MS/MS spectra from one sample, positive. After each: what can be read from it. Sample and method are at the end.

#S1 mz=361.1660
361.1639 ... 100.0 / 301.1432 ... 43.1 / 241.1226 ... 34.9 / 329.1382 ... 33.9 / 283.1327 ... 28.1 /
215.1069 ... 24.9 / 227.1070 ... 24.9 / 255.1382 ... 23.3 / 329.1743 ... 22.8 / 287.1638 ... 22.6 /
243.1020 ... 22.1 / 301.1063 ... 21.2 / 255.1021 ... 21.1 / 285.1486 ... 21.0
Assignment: Ion formula C20H25O6+; adduct and structure open. Confidence 1.00. Elutes at 497 s.
Peak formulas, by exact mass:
m/z 215.1069 C14H15O2+
m/z 227.1070 C15H15O2+
m/z 241.1226 C16H17O2+
m/z 243.1020 C15H15O3+
m/z 255.1021 C16H15O3+
m/z 255.1382 C17H19O2+
m/z 283.1327 C18H19O3+ (C2H6O3 lost)
m/z 285.1486 C18H21O3+ (C2H4O3 lost)
m/z 287.1638 C18H23O3+ (C2H2O3 lost)
m/z 301.1063 C17H17O5+ (C3H8O lost)
m/z 301.1432 C18H21O4+ (C2H4O2 lost)
m/z 329.1382 C19H21O5+ (CH4O lost)
m/z 361.1639 precursor

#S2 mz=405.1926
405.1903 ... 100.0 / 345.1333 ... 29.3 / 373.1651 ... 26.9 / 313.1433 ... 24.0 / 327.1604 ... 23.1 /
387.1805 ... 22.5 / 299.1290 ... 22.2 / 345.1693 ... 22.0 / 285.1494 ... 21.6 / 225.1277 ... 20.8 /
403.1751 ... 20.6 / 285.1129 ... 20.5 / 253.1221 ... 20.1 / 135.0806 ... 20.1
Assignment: Ion C22H29O7+, likely [M+H]+ of C22H28O7; structure open. Confidence 0.92. Elutes at 495 s.
Possible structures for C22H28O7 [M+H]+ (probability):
COC(=O)C1CC(OC)C(=O)C2C1(C)CCC1C(=O)OC(c3ccoc3)CC12C 0.08
COC1=CC(=O)C2CC3OC(OC)CC4C(C)=C(OC)C(=O)C(C2(C)C1=O)C34C 0.04
not listed 0.88
Peak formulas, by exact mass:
m/z 135.0806 C9H11O+
m/z 225.1277 C16H17O+
m/z 253.1221 C17H17O2+
m/z 285.1129 C17H17O4+
m/z 285.1494 C18H21O3+
m/z 299.1290 C18H19O4+
m/z 313.1433 C19H21O4+ (C3H8O3 lost)
m/z 327.1604 C20H23O4+ (C2H6O3 lost)
m/z 345.1333 C19H21O6+ (C3H8O lost)
m/z 345.1693 C20H25O5+ (C2H4O2 lost)
m/z 373.1651 C21H25O6+ (CH4O lost)
m/z 387.1805 C22H27O6+ (H2O lost)
m/z 405.1903 precursor

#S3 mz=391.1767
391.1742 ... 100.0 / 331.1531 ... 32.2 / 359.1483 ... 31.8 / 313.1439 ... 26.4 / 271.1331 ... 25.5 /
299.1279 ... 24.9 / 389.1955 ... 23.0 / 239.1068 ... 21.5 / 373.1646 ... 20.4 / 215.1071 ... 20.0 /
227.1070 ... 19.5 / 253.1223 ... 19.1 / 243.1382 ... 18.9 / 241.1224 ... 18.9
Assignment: Ion C21H27O7+, likely [M+H]+ of C21H26O7; structure open. Confidence 0.95. Elutes at 496 s.
Peak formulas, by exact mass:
m/z 215.1071 C14H15O2+
m/z 227.1070 C15H15O2+
m/z 239.1068 C16H15O2+
m/z 241.1224 C16H17O2+
m/z 243.1382 C16H19O2+
m/z 253.1223 C17H17O2+
m/z 271.1331 C17H19O3+
m/z 299.1279 C18H19O4+ (C3H8O3 lost)
m/z 313.1439 C19H21O4+ (C2H6O3 lost)
m/z 331.1531 C19H23O5+ (C2H4O2 lost)
m/z 359.1483 C20H23O6+ (CH4O lost)
m/z 373.1646 C21H25O6+ (H2O lost)
m/z 391.1742 precursor

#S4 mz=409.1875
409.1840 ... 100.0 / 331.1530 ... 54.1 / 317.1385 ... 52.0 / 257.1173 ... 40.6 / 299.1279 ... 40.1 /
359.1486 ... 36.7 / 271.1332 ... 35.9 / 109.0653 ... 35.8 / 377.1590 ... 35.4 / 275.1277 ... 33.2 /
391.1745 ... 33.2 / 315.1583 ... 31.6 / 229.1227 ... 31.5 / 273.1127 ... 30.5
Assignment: Ion formula probably C21H29O8+. Confidence 0.81. Elutes at 499 s.
Peak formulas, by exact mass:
m/z 109.0653 C7H9O+
m/z 229.1227 C15H17O2+
m/z 257.1173 C16H17O3+
m/z 271.1332 C17H19O3+
m/z 273.1127 C16H17O4+
m/z 275.1277 C16H19O4+
m/z 299.1279 C18H19O4+
m/z 315.1583 C19H23O4+ (C2H6O4 lost)
m/z 317.1385 C18H21O5+ (C3H8O3 lost)
m/z 331.1530 C19H23O5+ (C2H6O3 lost)
m/z 359.1486 C20H23O6+ (CH6O2 lost)
m/z 377.1590 C20H25O7+ (CH4O lost)
m/z 391.1745 C21H27O7+ (H2O lost)
m/z 409.1840 precursor

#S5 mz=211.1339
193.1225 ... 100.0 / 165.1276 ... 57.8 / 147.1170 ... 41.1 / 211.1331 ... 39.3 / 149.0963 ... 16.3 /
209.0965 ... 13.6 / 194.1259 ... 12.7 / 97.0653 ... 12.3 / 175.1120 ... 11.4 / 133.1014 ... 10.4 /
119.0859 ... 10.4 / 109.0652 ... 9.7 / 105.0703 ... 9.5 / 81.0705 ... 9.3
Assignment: Ion formula C12H19O3+; adduct and structure open. Confidence 1.00. Elutes at 495 s.
Peak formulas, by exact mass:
m/z 81.0705 C6H9+
m/z 97.0653 C6H9O+
m/z 105.0703 C8H9+
m/z 109.0652 C7H9O+
m/z 119.0859 C9H11+ (C3H8O3 lost)
m/z 133.1014 C10H13+ (C2H6O3 lost)
m/z 147.1170 C11H15+ (CH2O2 + H2O lost)
m/z 149.0963 C10H13O+ (C2H6O2 lost)
m/z 165.1276 C11H17O+ (CH2O2 lost)
m/z 175.1120 C12H15O+ (2 H2O lost)
m/z 193.1225 C12H17O2+ (H2O lost)
m/z 211.1331 precursor

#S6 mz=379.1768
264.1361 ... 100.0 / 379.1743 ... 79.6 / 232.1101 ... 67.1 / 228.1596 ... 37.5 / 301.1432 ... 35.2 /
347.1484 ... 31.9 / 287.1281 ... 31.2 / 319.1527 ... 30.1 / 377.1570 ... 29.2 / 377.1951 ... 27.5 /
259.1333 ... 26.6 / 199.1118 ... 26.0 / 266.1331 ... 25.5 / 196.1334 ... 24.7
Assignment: Ion C20H27O7+, likely [M+H]+ of C20H26O7; structure open. Confidence 0.94. Elutes at 498 s.
Peak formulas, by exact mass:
m/z 199.1118 C14H15O+
m/z 232.1101 C14H16O3+•
m/z 259.1333 C16H19O3+
m/z 264.1361 C15H20O4+•
m/z 287.1281 C17H19O4+ (C3H8O3 lost)
m/z 301.1432 C18H21O4+ (C2H6O3 lost)
m/z 347.1484 C19H23O6+ (CH4O lost)
m/z 379.1743 precursor

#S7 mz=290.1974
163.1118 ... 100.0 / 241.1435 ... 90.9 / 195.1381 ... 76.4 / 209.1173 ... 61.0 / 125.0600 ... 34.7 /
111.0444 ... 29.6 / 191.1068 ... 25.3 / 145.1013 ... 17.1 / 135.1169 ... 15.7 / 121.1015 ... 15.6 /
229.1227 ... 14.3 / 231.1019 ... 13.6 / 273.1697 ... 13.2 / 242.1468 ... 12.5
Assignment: Ion C14H28NO5+, likely [M+NH4]+ of C14H24O5; structure open. Confidence 1.00. Elutes at 499 s.
Peak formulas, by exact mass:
m/z 111.0444 C6H7O2+
m/z 121.1015 C9H13+
m/z 125.0600 C7H9O2+
m/z 135.1169 C10H15+
m/z 145.1013 C11H13+
m/z 163.1118 C11H15O+
m/z 191.1068 C12H15O2+ (C2H13NO3 lost)
m/z 195.1381 C12H19O2+ (C2H9NO3 lost)
m/z 209.1173 C12H17O3+ (C2H11NO2 lost)
m/z 241.1435 C13H21O4+ (CH7NO lost)
m/z 273.1697 C14H25O5+ (NH3 lost)

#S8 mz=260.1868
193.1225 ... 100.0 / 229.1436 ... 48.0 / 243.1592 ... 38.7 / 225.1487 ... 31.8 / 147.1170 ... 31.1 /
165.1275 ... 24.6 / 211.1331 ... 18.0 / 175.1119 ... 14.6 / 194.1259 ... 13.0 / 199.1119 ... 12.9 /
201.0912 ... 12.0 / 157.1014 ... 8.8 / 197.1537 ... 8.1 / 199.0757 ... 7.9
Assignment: Ion C13H26NO4+, likely [M+NH4]+ of C13H22O4; structure open. Confidence 0.99. Elutes at 495 s.
Peak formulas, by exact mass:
m/z 147.1170 C11H15+
m/z 157.1014 C12H13+
m/z 165.1275 C11H17O+ (C2H9NO3 lost)
m/z 175.1119 C12H15O+ (CH11NO3 lost)
m/z 193.1225 C12H17O2+ (CH9NO2 lost)
m/z 197.1537 C12H21O2+ (CH5NO2 lost)
m/z 211.1331 C12H19O3+ (CH7NO lost)
m/z 225.1487 C13H21O3+ (H2O + NH3 lost)
m/z 229.1436 C12H21O4+ (CH5N lost)
m/z 243.1592 C13H23O4+ (NH3 lost)

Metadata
Listed for the study as a whole: Synechococcus, environmental samples
Acquired on: Q Exactive HF-X
Preparation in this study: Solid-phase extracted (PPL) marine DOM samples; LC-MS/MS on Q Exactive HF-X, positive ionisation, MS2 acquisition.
Study design: Interlaboratory comparison of LC-MS analysis of marine dissolved organic matter and algal extracts. Runs are replicate injections of DOM samples and blanks from one lab in positive mode.
Method: positive mode, MS2, Q Exactive HF-X
Project: DOM Interlab-LCMS 2021 - lab 18
Keywords: DOM, Interlab LCMS
